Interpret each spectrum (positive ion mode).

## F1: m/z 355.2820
57.070 ... 68 <C4H9+>, 67.055 ... 44 <C5H7+>, 69.070 ... 76 <C5H9+>, 71.086 ... 54 <C5H11+>, 81.070 ... 108 <C6H9+>, 83.086 ... 84 <C6H11+>, 95.086 ... 121 <C7H11+>, 97.101 ... 59 <C7H13+>, 109.101 ... 86 <C8H13+>, 121.101 ... 55, 135.117 ... 40 <C10H15+>, 321.279 ... 69, 337.273 ... 49 <C21H37O3+ (loss of H2O)>, 355.282 ... 1000 <precursor>
Assignment: Composition C21H39O4+; not identified further. Retention time: 5.6 min.

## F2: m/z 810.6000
57.034 ... 40, 59.050 ... 447 <C3H7O+>, 67.055 ... 33, 81.070 ... 57 <C6H9+>, 86.097 ... 234 <C5H12N+>, 87.044 ... 795 <C4H7O2+>, 88.047 ... 38, 93.070 ... 37, 95.086 ... 75 <C7H11+>, 109.101 ... 67 <C8H13+>, 117.091 ... 85 <C6H13O2+>, 121.101 ... 38, 146.982 ... 301, 184.073 ... 1000 <C5H15NO4P+>
Assignment: [M+H]+ of PC 38:4, C46H84NO8P. Retention time: 7.1 min.

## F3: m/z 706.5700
81.070 ... 345 <C6H9+>, 95.086 ... 361 <C7H11+>, 107.085 ... 279 <C8H11+>, 119.085 ... 373 <C9H11+>, 125.096 ... 295, 139.075 ... 288 <C8H11O2+>, 145.101 ... 393 <C11H13+>, 151.111 ... 395 <C10H15O+>, 153.091 ... 426 <C9H13O2+>, 183.102 ... 275 <C10H15O3+>, 184.073 ... 1000 <C5H15NO4P+>, 267.159 ... 383 <C15H23O4+>, 361.238 ... 850 <C22H33O4+>, 495.266 ... 362
Assignment: ether phosphatidylcholine; PC O-31:0; C39H80NO7P; [M+H]+. Retention time: 7.2 min.

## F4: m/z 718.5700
55.055 ... 174 <C4H7+>, 57.070 ... 45 <C4H9+>, 73.065 ... 876 <C4H9O+>, 81.070 ... 35, 86.097 ... 109 <C5H12N+>, 87.044 ... 470 <C4H7O2+>, 95.085 ... 39, 100.088 ... 154, 125.000 ... 41 <C2H6O4P+>, 136.117 ... 119, 145.122 ... 151 <C8H17O2+>, 184.073 ... 1000 <C5H15NO4P+>, 577.516 ... 44, 718.573 ... 33 <precursor>
Assignment: Lipid: PC O-32:1 (C40H80NO7P, [M+H]+). Retention time: 7.5 min.

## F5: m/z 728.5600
57.070 ... 175 <C4H9+>, 67.055 ... 298 <C5H7+>, 69.070 ... 314 <C5H9+>, 81.070 ... 414 <C6H9+>, 83.086 ... 291 <C6H11+>, 93.070 ... 161 <C7H9+>, 95.086 ... 422 <C7H11+>, 97.101 ... 200 <C7H13+>, 109.101 ... 211 <C8H13+>, 121.101 ... 210, 337.273 ... 747 <C21H37O3+>, 339.290 ... 1000 <C21H39O3+>, 390.277 ... 234 <C20H41NO4P+>, 392.292 ... 199 <C20H43NO4P+>
Assignment: Likely formula C41H78NO7P ([M+H]+, ion C41H79NO7P+). Likely class: Glycerophospholipids. Retention time: 7.7 min.

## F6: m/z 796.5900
57.070 ... 51 <C4H9+>, 67.055 ... 32, 69.070 ... 37, 71.086 ... 48 <C5H11+>, 81.070 ... 44 <C6H9+>, 83.086 ... 32, 86.097 ... 191 <C5H12N+>, 95.085 ... 54 <C7H11+>, 104.107 ... 40, 109.101 ... 35, 125.000 ... 40, 146.982 ... 209, 184.073 ... 1000 <C5H15NO4P+>, 185.077 ... 50
Assignment: Ion formula probably C45H83NO8P+. Retention time: 7.7 min.

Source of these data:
Species: Homo sapiens
Mass spectrometer: Q Exactive
Clinical group: healthy
Method: C18 positive ESI, Q Exactive
Material: nasal cavity
Extract: ethanol-water (9:1)
Project: Amerindians UrbanizationGradient
Keywords: feces, urine, skin, urban
